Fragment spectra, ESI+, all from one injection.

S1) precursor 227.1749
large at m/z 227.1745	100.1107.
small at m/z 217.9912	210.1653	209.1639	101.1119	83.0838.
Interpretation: Ion formula C12H23N2O2+; adduct and structure open. Elutes at 1.9 min.
Annotated peaks: 100.1107 C6H14N+ (loss of C6H9NO2); 209.1639 C12H21N2O+ (loss of H2O); 227.1745 C12H23N2O2+ (precursor)

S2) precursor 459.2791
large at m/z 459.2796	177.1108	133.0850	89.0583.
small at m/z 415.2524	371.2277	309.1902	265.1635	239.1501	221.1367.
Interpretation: Neutral formula C20H42O11 ([M+H]+); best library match decaethylene glycol, SMILES O(CCOCCOCCO)CCOCCOCCOCCOCCOCCOCCO. Elutes at 3.7 min.
Annotated peaks: 89.0583 C4H9O2+; 133.0850 C6H13O3+; 177.1108 C8H17O4+; 221.1367 C10H21O5+; 265.1635 C12H25O6+ (loss of C8H18O5); 415.2524 C18H39O10+ (loss of C2H4O); 459.2796 C20H43O11+ (precursor)

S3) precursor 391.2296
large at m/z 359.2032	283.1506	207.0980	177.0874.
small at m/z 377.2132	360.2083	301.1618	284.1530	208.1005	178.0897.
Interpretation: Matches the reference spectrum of Hexa(methoxymethyl)melamine. Formula C15H30N6O6, ion [M+H]+, structure COCN(COC)c1nc(N(COC)COC)nc(N(COC)COC)n1. Elutes at 5.3 min.
Annotated peaks: 177.0874 C7H9N6+; 207.0980 C8H11N6O+ (loss of C7H20O5); 283.1506 C13H21N3O4+•; 377.2132 C14H29N6O6+ (loss of CH2)

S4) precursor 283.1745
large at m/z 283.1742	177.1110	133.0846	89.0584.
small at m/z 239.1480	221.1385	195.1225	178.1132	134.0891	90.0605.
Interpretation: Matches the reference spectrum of Hexaethylene glycol. Formula C12H26O7, ion [M+H]+, structure OCCOCCOCCOCCOCCOCCO. Elutes at 2.9 min.
Annotated peaks: 89.0584 C4H9O2+ (loss of C8H18O5); 133.0846 C6H13O3+ (loss of C6H14O4); 177.1110 C8H17O4+ (loss of C4H10O3); 239.1480 C10H23O6+ (loss of C2H4O); 283.1742 C12H27O7+ (precursor)

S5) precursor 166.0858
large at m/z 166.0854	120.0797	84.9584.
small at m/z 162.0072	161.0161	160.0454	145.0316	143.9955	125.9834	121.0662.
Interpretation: Ion formula C9H12NO2+; adduct and structure open. Elutes at 0.7 min.
Ranked candidates for C9H8O2 [M+NH4]+: Cinnamic acid, O=C(O)C=Cc1ccccc1: 0.25; something else: 0.75
Annotated peaks: 120.0797 C8H10N+ (loss of CH2O2); 166.0854 C9H12NO2+ (precursor)

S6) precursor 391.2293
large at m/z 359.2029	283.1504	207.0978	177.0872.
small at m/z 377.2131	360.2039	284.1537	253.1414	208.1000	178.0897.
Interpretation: Putatively Hexa(methoxymethyl)melamine (C15H30N6O6, [M+H]+): COCN(COC)c1nc(N(COC)COC)nc(N(COC)COC)n1. Elutes at 5.3 min.
Annotated peaks: 177.0872 C7H9N6+; 207.0978 C8H11N6O+ (loss of C7H20O5); 283.1504 C13H21N3O4+•; 377.2131 C14H29N6O6+ (loss of CH2)

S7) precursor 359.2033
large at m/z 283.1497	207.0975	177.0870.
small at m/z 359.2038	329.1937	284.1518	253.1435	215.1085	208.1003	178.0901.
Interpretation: Ion formula C14H27N6O5+; adduct and structure open. Class: Organonitrogen compounds. Elutes at 5.3 min.
Ranked candidates for C14H28N6O6 [M+H-H2O]+: COCN(CO)c1nc(N(COC)COC)nc(N(COC)COC)n1: 0.30; something else: 0.70
Annotated peaks: 177.0870 C7H9N6+ (loss of C7H18O5); 283.1497 C11H19N6O3+ (loss of C3H8O2); 359.2038 C14H27N6O5+ (precursor)

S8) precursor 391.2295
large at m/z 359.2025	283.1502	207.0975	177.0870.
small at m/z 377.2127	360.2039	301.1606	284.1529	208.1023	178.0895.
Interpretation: [M+H]+, C15H30N6O6, COCN(COC)c1nc(N(COC)COC)nc(N(COC)COC)n1, Hexa(methoxymethyl)melamine [level 2] Regioisomers cannot be ruled out by MS2. Class: Organonitrogen compounds. Elutes at 5.2 min.
Annotated peaks: 177.0870 C7H9N6+; 207.0975 C8H11N6O+ (loss of C7H20O5); 283.1502 C13H21N3O4+•; 301.1606 C11H21N6O4+ (loss of C4H10O2); 359.2025 C14H27N6O5+ (loss of CH4O); 377.2127 C14H29N6O6+ (loss of CH2)

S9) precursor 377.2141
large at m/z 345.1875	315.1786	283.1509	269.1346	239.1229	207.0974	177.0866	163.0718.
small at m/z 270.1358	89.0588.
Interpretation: C14H28N6O6, [M+H]+: COCN(CO)c1nc(N(COC)COC)nc(N(COC)COC)n1 or an isomer (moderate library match). Elutes at 4.6 min.
Annotated peaks: 163.0718 C6H7N6+; 207.0974 C8H11N6O+ (loss of C6H18O5); 239.1229 C8H19N2O6+ (loss of C6H10N4); 269.1346 C12H19N3O4+•; 283.1509 C13H21N3O4+•

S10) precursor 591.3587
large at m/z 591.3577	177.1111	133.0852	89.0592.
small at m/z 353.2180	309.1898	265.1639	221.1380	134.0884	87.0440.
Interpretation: Best structure, with high confidence: HO-PEG13-OH, OCCOCCOCCOCCOCCOCCOCCOCCOCCOCCOCCOCCOCCO (C26H54O14, [M+H]+). Class: Organooxygen compounds. Elutes at 4.1 min.
Ranked candidates for C26H54O14 [M+H]+: HO-PEG13-OH, OCCOCCOCCOCCOCCOCCOCCOCCOCCOCCOCCOCCOCCO: 0.92; something else: 0.08
Annotated peaks: 87.0440 C4H7O2+; 89.0592 C4H9O2+; 133.0852 C6H13O3+; 177.1111 C8H17O4+; 309.1898 C14H29O7+; 591.3577 C26H55O14+ (precursor)

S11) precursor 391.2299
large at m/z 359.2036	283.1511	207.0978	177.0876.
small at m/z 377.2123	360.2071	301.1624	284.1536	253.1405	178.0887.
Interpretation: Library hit: Hexa(methoxymethyl)melamine; C15H30N6O6; [M+H]+; COCN(COC)c1nc(N(COC)COC)nc(N(COC)COC)n1. Belongs to Organic nitrogen compounds > Organonitrogen compounds. Elutes at 5.2 min.
Annotated peaks: 177.0876 C7H9N6+; 207.0978 C8H11N6O+ (loss of C7H20O5); 283.1511 C13H21N3O4+•; 377.2123 C14H29N6O6+ (loss of CH2)

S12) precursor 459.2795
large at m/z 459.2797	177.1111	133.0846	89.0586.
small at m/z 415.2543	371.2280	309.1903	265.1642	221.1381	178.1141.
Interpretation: Level 2: decaethylene glycol | C20H42O11 | [M+H]+ | O(CCOCCOCCOCCOCCO)CCOCCOCCOCCOCCO Stereochemistry is not determined. Class: Organooxygen compounds. Elutes at 3.7 min.
Annotated peaks: 89.0586 C4H9O2+; 133.0846 C6H13O3+; 177.1111 C8H17O4+; 459.2797 C20H43O11+ (precursor)

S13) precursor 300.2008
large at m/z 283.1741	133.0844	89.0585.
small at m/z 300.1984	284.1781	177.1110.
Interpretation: Best structure, with high confidence: Hexaethylene glycol, OCCOCCOCCOCCOCCOCCO (C12H26O7, [M+NH4]+). Class: Organooxygen compounds. Elutes at 2.9 min.
Ranked candidates for C12H26O7 [M+NH4]+: Hexaethylene glycol, OCCOCCOCCOCCOCCOCCO: 0.96; something else: 0.04
Annotated peaks: 89.0585 C4H9O2+; 133.0844 C6H13O3+ (loss of C6H17NO4); 283.1741 C12H27O7+ (loss of NH3); 300.1984 C12H30NO7+ (precursor)

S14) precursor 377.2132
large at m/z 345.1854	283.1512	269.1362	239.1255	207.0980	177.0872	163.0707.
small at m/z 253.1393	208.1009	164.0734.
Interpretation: Level 3: C14H28N6O6 | [M+H]+ | COCN(CO)c1nc(N(COC)COC)nc(N(COC)COC)n1 or isomer. Elutes at 4.6 min.
Annotated peaks: 177.0872 C7H9N6+; 207.0980 C8H11N6O+ (loss of C6H18O5); 269.1362 C12H19N3O4+•; 283.1512 C13H21N3O4+•

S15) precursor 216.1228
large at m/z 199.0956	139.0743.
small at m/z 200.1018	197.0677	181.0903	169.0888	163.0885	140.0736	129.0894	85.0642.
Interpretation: Ion formula C10H18NO4+; adduct and structure open. This ion alone may not settle the call. Elutes at 3.0 min.
Annotated peaks: 85.0642 C5H9O+ (loss of C5H9NO3); 139.0743 C8H11O2+ (loss of C2H7NO2); 199.0956 C10H15O4+ (loss of NH3)

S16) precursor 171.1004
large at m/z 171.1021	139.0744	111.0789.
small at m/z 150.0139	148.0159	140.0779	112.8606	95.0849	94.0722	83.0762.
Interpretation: Likely formula C9H14O3 ([M+H]+, ion C9H15O3+). Elutes at 5.2 min.
Ranked candidates for C9H14O3 [M+H]+: methyl 2-oxocycloheptane-1-carboxylate, COC(=O)C1CCCCCC1=O: 0.08; methyl 2-(2-oxocyclohexyl)acetate, COC(=O)CC1CCCCC1=O: 0.07; methyl 2-acetylcyclopentane-1-carboxylate, COC(=O)C1CCCC1C(C)=O: 0.03; something else: 0.82
Annotated peaks: 111.0789 C7H11O+ (loss of C2H4O2); 139.0744 C8H11O2+ (loss of CH4O); 171.1021 C9H15O3+ (precursor)

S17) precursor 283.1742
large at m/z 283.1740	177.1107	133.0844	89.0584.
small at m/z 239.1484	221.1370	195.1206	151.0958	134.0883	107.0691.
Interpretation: C12H26O7, seen as [M+H]+. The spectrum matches Hexaethylene glycol, OCCOCCOCCOCCOCCOCCO (MSI level 2). Possibly an in-source product of S13. Elutes at 2.9 min.
Annotated peaks: 89.0584 C4H9O2+ (loss of C8H18O5); 133.0844 C6H13O3+ (loss of C6H14O4); 151.0958 C6H15O4+ (loss of C6H12O3); 177.1107 C8H17O4+ (loss of C4H10O3); 195.1206 C8H19O5+ (loss of C4H8O2); 283.1740 C12H27O7+ (precursor)

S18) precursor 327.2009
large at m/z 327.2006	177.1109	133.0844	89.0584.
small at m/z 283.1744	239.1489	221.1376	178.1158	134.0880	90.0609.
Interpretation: Ion formula C14H31O8+; adduct and structure open. Class: Organooxygen compounds. Elutes at 3.2 min.
Annotated peaks: 89.0584 C4H9O2+; 133.0844 C6H13O3+ (loss of C8H18O5); 177.1109 C8H17O4+ (loss of C6H14O4); 221.1376 C10H21O5+ (loss of C4H10O3); 283.1744 C12H27O7+ (loss of C2H4O); 327.2006 C14H31O8+ (precursor)

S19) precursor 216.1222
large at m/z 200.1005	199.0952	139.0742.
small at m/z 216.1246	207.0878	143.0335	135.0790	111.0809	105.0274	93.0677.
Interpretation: Likely formula C10H14O4 ([M+NH4]+, ion C10H18NO4+). Elutes at 3.5 min.
Annotated peaks: 139.0742 C8H11O2+ (loss of C2H7NO2); 143.0335 C6H7O4+ (loss of C4H11N); 199.0952 C10H15O4+ (loss of NH3)

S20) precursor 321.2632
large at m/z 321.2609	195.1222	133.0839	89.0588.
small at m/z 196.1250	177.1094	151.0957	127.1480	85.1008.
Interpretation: Likely formula C17H36O5 ([M+H]+, ion C17H37O5+). Elutes at 7.4 min.
Ranked candidates for C17H36O5 [M+H]+: 2-[2-[2-(2-nonoxyethoxy)ethoxy]ethoxy]ethanol, CCCCCCCCCOCCOCCOCCOCCO: 0.30; 2-[2-[2-[2-(2-methyloctoxy)ethoxy]ethoxy]ethoxy]ethanol, CCCCCCC(C)COCCOCCOCCOCCO: 0.04; something else: 0.66
Annotated peaks: 85.1008 C6H13+; 151.0957 C6H15O4+ (loss of C11H22O); 195.1222 C8H19O5+ (loss of C9H18); 321.2609 C17H37O5+ (precursor)

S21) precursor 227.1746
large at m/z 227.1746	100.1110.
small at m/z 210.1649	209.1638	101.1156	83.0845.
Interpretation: Ion formula C12H23N2O2+; adduct and structure open. Elutes at 2.3 min.
Annotated peaks: 83.0845 C6H11+ (loss of C6H12N2O2); 100.1110 C6H14N+ (loss of C6H9NO2); 209.1638 C12H21N2O+ (loss of H2O); 227.1746 C12H23N2O2+ (precursor)

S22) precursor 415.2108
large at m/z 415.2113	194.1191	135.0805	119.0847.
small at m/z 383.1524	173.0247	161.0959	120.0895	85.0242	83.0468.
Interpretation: Ion formula C24H31O6+; adduct and structure open. Elutes at 7.0 min.
Annotated peaks: 119.0847 C9H11+; 161.0959 C11H13O+; 415.2113 C24H31O6+ (precursor)

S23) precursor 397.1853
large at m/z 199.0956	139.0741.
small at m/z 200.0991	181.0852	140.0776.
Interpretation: Ion formula C20H29O8+; adduct and structure open. Elutes at 3.9 min.
Annotated peaks: 139.0741 C8H11O2+; 199.0956 C10H15O4+ (loss of C10H14O4)

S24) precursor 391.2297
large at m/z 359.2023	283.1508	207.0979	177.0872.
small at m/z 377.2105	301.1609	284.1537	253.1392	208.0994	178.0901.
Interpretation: Hexa(methoxymethyl)melamine, C15H30N6O6, [M+H]+, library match (level 2). SMILES COCN(COC)c1nc(N(COC)COC)nc(N(COC)COC)n1. Compound class: Organic nitrogen compounds / Organonitrogen compounds. Elutes at 5.2 min.
Annotated peaks: 177.0872 C7H9N6+; 207.0979 C8H11N6O+ (loss of C7H20O5); 283.1508 C13H21N3O4+•; 359.2023 C14H27N6O5+ (loss of CH4O); 377.2105 C14H29N6O6+ (loss of CH2)

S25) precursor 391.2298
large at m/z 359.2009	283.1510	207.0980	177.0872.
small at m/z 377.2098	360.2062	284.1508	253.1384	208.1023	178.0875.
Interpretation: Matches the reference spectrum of Hexa(methoxymethyl)melamine. Formula C15H30N6O6, ion [M+H]+, structure c1(N(COC)COC)nc(N(COC)COC)nc(N(COC)COC)n1. Isomers are not excluded. Compound class: Organic nitrogen compounds > Organonitrogen compounds. Elutes at 5.2 min.
Annotated peaks: 177.0872 C7H9N6+; 207.0980 C8H11N6O+ (loss of C7H20O5); 253.1384 C9H21N2O6+ (loss of C6H10N4); 283.1510 C13H21N3O4+•; 359.2009 C14H27N6O5+ (loss of CH4O)

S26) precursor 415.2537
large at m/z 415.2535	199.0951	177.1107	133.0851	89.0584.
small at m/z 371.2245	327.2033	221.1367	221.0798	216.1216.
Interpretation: Tentative: Nonaethylene glycol (C18H38O10, [M+H]+), C(COCCO)OCCOCCOCCOCCOCCOCCOCCO, or a close isomer. Elutes at 3.5 min.
Annotated peaks: 89.0584 C4H9O2+; 133.0851 C6H13O3+; 177.1107 C8H17O4+; 221.1367 C10H21O5+ (loss of C8H18O5); 371.2245 C16H35O9+ (loss of C2H4O); 415.2535 C18H39O10+ (precursor)

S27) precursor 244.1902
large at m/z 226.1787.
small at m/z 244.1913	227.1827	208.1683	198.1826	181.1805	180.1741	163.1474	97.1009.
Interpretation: Likely formula C13H25NO3 ([M+H]+, ion C13H26NO3+). Elutes at 5.6 min.
Annotated peaks: 163.1474 C12H19+ (loss of CH7NO3); 180.1741 C12H22N+ (loss of CH2O2 + H2O); 226.1787 C13H24NO2+ (loss of H2O); 244.1913 C13H26NO3+ (precursor)

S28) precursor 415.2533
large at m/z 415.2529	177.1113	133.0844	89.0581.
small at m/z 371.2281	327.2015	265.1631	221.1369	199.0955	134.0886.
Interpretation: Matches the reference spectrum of Nonaethylene glycol. Formula C18H38O10, ion [M+H]+, structure OCCOCCOCCOCCOCCOCCOCCOCCOCCO. Elutes at 3.5 min.
Annotated peaks: 133.0844 C6H13O3+; 177.1113 C8H17O4+; 221.1369 C10H21O5+ (loss of C8H18O5); 265.1631 C12H25O6+ (loss of C6H14O4); 415.2529 C18H39O10+ (precursor)

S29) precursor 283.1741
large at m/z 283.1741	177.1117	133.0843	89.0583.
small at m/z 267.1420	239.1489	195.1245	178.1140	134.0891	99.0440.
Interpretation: Neutral formula C12H26O7 ([M+H]+); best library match Hexaethylene glycol, SMILES O(CCOCCOCCO)CCOCCOCCO. Elutes at 2.8 min.
Annotated peaks: 89.0583 C4H9O2+ (loss of C8H18O5); 133.0843 C6H13O3+ (loss of C6H14O4); 177.1117 C8H17O4+ (loss of C4H10O3); 283.1741 C12H27O7+ (precursor)

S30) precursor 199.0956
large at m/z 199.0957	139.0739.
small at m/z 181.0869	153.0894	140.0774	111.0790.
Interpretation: Ion formula C10H15O4+; adduct and structure open. Elutes at 3.6 min.
Annotated peaks: 111.0790 C7H11O+ (loss of C3H4O3); 139.0739 C8H11O2+ (loss of C2H4O2); 199.0957 C10H15O4+ (precursor)

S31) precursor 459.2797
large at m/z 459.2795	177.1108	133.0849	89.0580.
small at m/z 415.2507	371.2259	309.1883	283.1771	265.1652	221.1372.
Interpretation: [M+H]+ of decaethylene glycol (C20H42O11); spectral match. OCCOCCOCCOCCOCCOCCOCCOCCOCCOCCO. Elutes at 3.7 min.
Annotated peaks: 133.0849 C6H13O3+; 177.1108 C8H17O4+; 221.1372 C10H21O5+; 309.1883 C14H29O7+ (loss of C6H14O4); 371.2259 C16H35O9+ (loss of C4H8O2); 415.2507 C18H39O10+ (loss of C2H4O); 459.2795 C20H43O11+ (precursor)

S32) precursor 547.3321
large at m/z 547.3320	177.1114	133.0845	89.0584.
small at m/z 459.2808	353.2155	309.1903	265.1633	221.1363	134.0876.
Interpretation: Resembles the [M+H]+ spectrum of decaethylene glycol (OCCOCCOCCOCCOCCOCCOCCOCCOCCOCCO, m/z 459.2800); the precursor differs by +C4H8O2. 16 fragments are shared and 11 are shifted. Likely C24H50O13, observed as [M+H]+. The formula is firmer than the structure. Elutes at 4.0 min.
Annotated peaks: 89.0584 C4H9O2+; 133.0845 C6H13O3+; 177.1114 C8H17O4+; 221.1363 C10H21O5+; 265.1633 C12H25O6+; 353.2155 C16H33O8+ (loss of C8H18O5); 547.3320 C24H51O13+ (precursor)

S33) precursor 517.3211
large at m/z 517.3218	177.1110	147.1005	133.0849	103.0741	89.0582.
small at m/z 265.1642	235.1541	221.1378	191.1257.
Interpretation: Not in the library, but it fragments like decaethylene glycol (OCCOCCOCCOCCOCCOCCOCCOCCOCCOCCO) offset by +58.0419 = +C3H6O. (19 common, 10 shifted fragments) Likely C23H48O12, observed as [M+H]+. Treat the relationship as a lead only. Elutes at 4.2 min.
Annotated peaks: 89.0582 C4H9O2+; 133.0849 C6H13O3+; 147.1005 C7H15O3+; 177.1110 C8H17O4+; 191.1257 C9H19O4+; 221.1378 C10H21O5+; 517.3218 C23H49O12+ (precursor)

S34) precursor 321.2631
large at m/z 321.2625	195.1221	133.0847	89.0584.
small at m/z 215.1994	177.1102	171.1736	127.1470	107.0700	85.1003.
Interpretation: Likely formula C17H36O5 ([M+H]+, ion C17H37O5+). Elutes at 7.5 min.
Ranked candidates for C17H36O5 [M+H]+: 2-[2-[2-(2-nonoxyethoxy)ethoxy]ethoxy]ethanol, CCCCCCCCCOCCOCCOCCOCCO: 0.49; 2-[2-[2-[2-(7-methyloctoxy)ethoxy]ethoxy]ethoxy]ethanol, CC(C)CCCCCCOCCOCCOCCOCCO: 0.04; 2-[2-[2-[2-(2-methyloctoxy)ethoxy]ethoxy]ethoxy]ethanol, CCCCCCC(C)COCCOCCOCCOCCO: 0.04; 2-[2-[2-[2-(3-methyloctoxy)ethoxy]ethoxy]ethoxy]ethanol, CCCCCC(C)CCOCCOCCOCCOCCO: 0.04; 2-[2-[2-[2-(6-methyloctoxy)ethoxy]ethoxy]ethoxy]ethanol, CCC(C)CCCCCOCCOCCOCCOCCO: 0.03; something else: 0.36
Annotated peaks: 85.1003 C6H13+; 107.0700 C4H11O3+; 127.1470 C9H19+ (loss of C8H18O5); 171.1736 C11H23O+ (loss of C6H14O4); 195.1221 C8H19O5+ (loss of C9H18); 215.1994 C13H27O2+ (loss of C4H10O3); 321.2625 C17H37O5+ (precursor)

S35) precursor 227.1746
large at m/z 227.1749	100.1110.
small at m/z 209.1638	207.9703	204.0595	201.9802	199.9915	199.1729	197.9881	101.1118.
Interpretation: Ion formula C12H23N2O2+; adduct and structure open. Elutes at 0.8 min.
Annotated peaks: 100.1110 C6H14N+ (loss of C6H9NO2); 209.1638 C12H21N2O+ (loss of H2O); 227.1749 C12H23N2O2+ (precursor)

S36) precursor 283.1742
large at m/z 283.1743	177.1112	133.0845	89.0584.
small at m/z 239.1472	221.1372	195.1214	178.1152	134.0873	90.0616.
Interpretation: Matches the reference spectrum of Hexaethylene glycol. Formula C12H26O7, ion [M+H]+, structure C(COCCOCCO)OCCOCCOCCO. Elutes at 2.9 min.
Annotated peaks: 89.0584 C4H9O2+ (loss of C8H18O5); 133.0845 C6H13O3+ (loss of C6H14O4); 177.1112 C8H17O4+ (loss of C4H10O3); 195.1214 C8H19O5+ (loss of C4H8O2); 239.1472 C10H23O6+ (loss of C2H4O); 283.1743 C12H27O7+ (precursor)

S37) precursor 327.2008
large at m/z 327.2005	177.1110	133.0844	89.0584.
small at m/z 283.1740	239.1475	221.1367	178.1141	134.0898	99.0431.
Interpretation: Ion formula C14H31O8+; adduct and structure open. Elutes at 3.1 min.
Annotated peaks: 89.0584 C4H9O2+; 99.0431 C5H7O2+; 133.0844 C6H13O3+ (loss of C8H18O5); 177.1110 C8H17O4+ (loss of C6H14O4); 221.1367 C10H21O5+ (loss of C4H10O3); 239.1475 C10H23O6+ (loss of C4H8O2); 283.1740 C12H27O7+ (loss of C2H4O); 327.2005 C14H31O8+ (precursor)

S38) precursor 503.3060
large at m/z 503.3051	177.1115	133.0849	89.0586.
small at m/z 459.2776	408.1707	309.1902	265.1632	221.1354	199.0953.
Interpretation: Level 3: C22H46O12 | [M+H]+ | undecaethylene glycol or isomer | OCCOCCOCCOCCOCCOCCOCCOCCOCCOCCOCCO. Compound class: Organooxygen compounds. Elutes at 3.8 min.
Annotated peaks: 89.0586 C4H9O2+; 133.0849 C6H13O3+; 177.1115 C8H17O4+; 265.1632 C12H25O6+; 503.3051 C22H47O12+ (precursor)

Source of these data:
Source given for the study: Sediment community
Instrument: maXis
This injection: extract: methanol; method: maXis; material: sediment extract
Title: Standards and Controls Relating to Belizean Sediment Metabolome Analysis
Tags: Sediment metabolome
Accession: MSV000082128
